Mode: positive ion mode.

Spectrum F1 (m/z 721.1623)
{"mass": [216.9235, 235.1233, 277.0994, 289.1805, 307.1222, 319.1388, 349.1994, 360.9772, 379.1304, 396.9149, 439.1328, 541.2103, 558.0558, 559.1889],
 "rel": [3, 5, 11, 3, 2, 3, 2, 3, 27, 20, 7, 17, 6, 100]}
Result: Formula only (level 4): C23H37N4O18PS, [M+H]+. Observed at 35.1 min. Collision energy 35.

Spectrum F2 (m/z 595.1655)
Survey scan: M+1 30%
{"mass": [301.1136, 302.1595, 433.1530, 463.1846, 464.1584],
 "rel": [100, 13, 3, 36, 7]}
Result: The ion is C27H31O15+. Observed at 45.9 min. Collision energy 35.
Peak formulas, by exact mass: m/z 301.1136 C10H21O10+

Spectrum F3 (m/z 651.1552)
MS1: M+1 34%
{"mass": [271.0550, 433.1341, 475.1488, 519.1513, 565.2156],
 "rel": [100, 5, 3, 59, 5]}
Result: Level 4: C29H30O17 | [M+H]+. Observed at 50.6 min. Collision energy 35.
Peak formulas, by exact mass: m/z 433.1341 C18H25O12+; m/z 519.1513 C25H27O12+ (C4H4O5 lost)

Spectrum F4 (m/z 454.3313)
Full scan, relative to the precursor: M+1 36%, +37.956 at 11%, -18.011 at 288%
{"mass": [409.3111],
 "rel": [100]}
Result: The ion is C29H44NO3+. Observed at 101.1 min. Collision energy 35.
Peak formulas, by exact mass: m/z 409.3111 C28H41O2+ (CH3NO lost)

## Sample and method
Listed for the study as a whole: Petroselinum crispum, blank sample
Acquired on: LTQ-FT (Thermo Fisher Scientific)
Sample: organism: Petroselinum crispum; cultivar: Paramount; tissue: root
Project: LC-MS analysis of parsley
